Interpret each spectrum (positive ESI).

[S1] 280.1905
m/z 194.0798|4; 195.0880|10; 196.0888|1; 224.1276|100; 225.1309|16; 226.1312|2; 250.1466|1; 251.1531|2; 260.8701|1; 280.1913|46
C16H26NO3+; most likely C16H25NO3 as [M+H]+. No structure assigned. Confidence 0.96. RT = 388 s

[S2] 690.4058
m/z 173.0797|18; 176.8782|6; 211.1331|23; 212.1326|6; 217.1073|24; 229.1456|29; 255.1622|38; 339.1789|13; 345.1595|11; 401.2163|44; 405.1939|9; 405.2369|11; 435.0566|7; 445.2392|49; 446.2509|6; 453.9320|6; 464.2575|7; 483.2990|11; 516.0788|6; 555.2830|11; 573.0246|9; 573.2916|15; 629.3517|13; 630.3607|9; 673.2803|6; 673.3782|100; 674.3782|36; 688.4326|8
Assigned ions: 673.3782 C34H57O13+, 573.2916 C28H45O12+, 401.2163 C20H33O8+, 217.1073 C10H17O5+, 211.1331 C12H19O3+, 173.0797 C8H13O4+. Composition C34H60NO13+; not identified further. Confidence 0.97. RT = 428 s

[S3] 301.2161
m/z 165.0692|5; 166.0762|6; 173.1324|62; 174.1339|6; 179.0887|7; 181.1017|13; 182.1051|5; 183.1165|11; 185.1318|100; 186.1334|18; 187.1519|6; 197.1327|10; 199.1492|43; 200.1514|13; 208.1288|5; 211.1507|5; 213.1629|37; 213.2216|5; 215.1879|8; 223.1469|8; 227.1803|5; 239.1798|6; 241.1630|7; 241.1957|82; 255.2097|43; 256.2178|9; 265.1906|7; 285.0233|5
Fragments: 241.1957 C18H25+, 185.1318 C14H17+, 173.1324 C13H17+. C20H29O2+; most likely C20H28O2 as [M+H]+. No structure assigned. Confidence 0.95. RT = 433 s.
Chance of each structure for C20H28O2 [M+H]+: dehydroabietic acid, CC(C)c1ccc2c(c1)CCC1C(C)(C(=O)O)CCCC21C 0.11; CC(C)c1ccc2c(c1)CC(O)C1C(C)(C=O)CCCC21C 0.04; CC(C)c1ccc2c(c1)CCC1C2(C)CCC(O)C1(C)C=O 0.04; not listed 0.81

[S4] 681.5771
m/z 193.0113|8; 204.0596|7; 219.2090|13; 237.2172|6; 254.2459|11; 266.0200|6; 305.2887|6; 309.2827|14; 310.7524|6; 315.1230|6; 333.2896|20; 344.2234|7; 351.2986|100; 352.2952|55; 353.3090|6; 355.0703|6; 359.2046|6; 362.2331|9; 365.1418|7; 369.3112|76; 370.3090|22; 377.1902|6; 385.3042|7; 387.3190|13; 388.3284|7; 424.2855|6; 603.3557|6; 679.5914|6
Assigned ions: 370.3090 C25H40NO+, 369.3112 C21H41N2O3+, 351.2986 C21H39N2O2+. Composition C40H77N2O6+; not identified further. Likely class: Carboxylic acids and derivatives. Confidence 0.93. RT = 468 s.
Chance of each structure for C40H76N2O6 [M+H]+: CCCCCCCCCCCCCC(CC(=O)NC(CCCN)C(=O)O)OC(=O)C(O)CCCCCCCCC1CC1CCCCCC 0.20; CCCCCCCCCCCCCC(CC(=O)NC(CCCN)C(=O)O)OC(=O)CC(O)CCCCCCCC1CC1CCCCCC 0.06; not listed 0.74

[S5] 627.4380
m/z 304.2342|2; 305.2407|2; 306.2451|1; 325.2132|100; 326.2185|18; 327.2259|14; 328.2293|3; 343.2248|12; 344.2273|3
Composition C40H60NaO4+; not identified further. Likely class: Prenol lipids. Confidence 0.98. RT = 470 s

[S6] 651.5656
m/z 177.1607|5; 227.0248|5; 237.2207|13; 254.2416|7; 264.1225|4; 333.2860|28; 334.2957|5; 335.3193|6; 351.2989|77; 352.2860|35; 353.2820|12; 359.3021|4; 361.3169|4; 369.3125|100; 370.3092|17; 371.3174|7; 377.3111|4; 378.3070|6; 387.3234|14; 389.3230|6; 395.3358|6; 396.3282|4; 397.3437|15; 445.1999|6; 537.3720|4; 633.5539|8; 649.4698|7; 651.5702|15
Peaks explained: 397.3437 C23H45N2O3+, 369.3125 C21H41N2O3+, 352.2860 C21H38NO3+, 351.2989 C21H39N2O2+. C39H75N2O5+; most likely C39H74N2O5 as [M+H]+. No structure assigned. Likely class: Carboxylic acids and derivatives. Confidence 0.93. RT = 527 s.
Chance of each structure for C39H74N2O5 [M+H]+: CCCCCCCCC=CCCCCCCCC(=O)OC(CCCCCCCCCCCCC)CC(=O)NC(CCCN)C(=O)O (in silico) 0.08; CCCCCCCCC=CCCCCCCCC(=O)OC(CCCCCCCC)CCCCCCC(=O)NC(CCCN)C(=O)O 0.07; not listed 0.85

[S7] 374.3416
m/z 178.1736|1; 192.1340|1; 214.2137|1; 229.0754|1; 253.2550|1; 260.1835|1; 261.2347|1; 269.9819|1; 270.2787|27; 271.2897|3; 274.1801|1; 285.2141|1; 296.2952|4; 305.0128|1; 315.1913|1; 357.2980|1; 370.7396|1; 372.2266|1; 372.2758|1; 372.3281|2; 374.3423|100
Assigned ions: 296.2952 C19H38NO+, 270.2787 C17H36NO+. Composition C25H44NO+; not identified further. Confidence 0.93. RT = 548 s

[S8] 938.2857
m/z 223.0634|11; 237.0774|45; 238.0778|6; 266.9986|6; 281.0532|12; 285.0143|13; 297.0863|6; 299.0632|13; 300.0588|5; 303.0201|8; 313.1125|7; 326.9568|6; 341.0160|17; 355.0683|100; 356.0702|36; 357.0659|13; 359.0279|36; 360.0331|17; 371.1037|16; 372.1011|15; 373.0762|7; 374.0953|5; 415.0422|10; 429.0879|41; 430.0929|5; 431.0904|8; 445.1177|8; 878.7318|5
No confident match or formula. RT = 562 s

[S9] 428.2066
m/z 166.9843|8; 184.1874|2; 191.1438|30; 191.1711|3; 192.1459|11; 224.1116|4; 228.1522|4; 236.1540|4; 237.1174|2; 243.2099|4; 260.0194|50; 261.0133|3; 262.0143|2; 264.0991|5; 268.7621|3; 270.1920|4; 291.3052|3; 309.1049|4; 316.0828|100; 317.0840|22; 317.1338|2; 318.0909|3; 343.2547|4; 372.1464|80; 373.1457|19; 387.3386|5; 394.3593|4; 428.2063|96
C25H34NOS2+; most likely C25H33NOS2 as [M+H]+. No structure assigned. Likely class: Benzothiazoles. Confidence 0.93. RT = 566 s

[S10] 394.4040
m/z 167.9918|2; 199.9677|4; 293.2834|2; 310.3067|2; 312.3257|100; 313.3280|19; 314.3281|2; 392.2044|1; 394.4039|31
C26H52NO+; most likely C26H51NO as [M+H]+. No structure assigned. Likely class: Fatty Acyls. Confidence 0.94. RT = 591 s.
Chance of each structure for C26H51NO [M+H]+: CCCCCCCCCCCCCCCCCCCC(=O)NC1CCCCC1 (in silico) 0.17; not listed 0.83

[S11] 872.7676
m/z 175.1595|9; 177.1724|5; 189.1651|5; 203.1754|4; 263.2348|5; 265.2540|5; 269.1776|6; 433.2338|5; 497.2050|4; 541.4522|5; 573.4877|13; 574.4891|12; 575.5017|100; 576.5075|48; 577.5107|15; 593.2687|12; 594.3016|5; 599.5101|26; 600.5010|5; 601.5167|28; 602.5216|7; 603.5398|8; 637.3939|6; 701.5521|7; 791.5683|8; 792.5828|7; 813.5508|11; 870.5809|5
Assigned ions: 601.5167 C39H69O4+, 575.5017 C37H67O4+. Composition C55H102NO6+; not identified further. Likely class: Glycerolipids. Confidence 1.00. RT = 593 s

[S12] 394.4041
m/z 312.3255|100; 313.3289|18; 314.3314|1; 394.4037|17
C26H52NO+; most likely C26H51NO as [M+H]+. No structure assigned. Likely class: Fatty Acyls. Confidence 0.94. RT = 612 s.
Chance of each structure for C26H51NO [M+H]+: CCCCCCCCCCCCCCCCCCCC(=O)NC1CCCCC1 (in silico) 0.17; not listed 0.83

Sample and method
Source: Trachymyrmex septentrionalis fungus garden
Mass spectrometer: maXis
Material: fungus garden
Extract: dichloromethane/methanol
Method: C18 reversed phase, ESI, maXis Q-TOF
Data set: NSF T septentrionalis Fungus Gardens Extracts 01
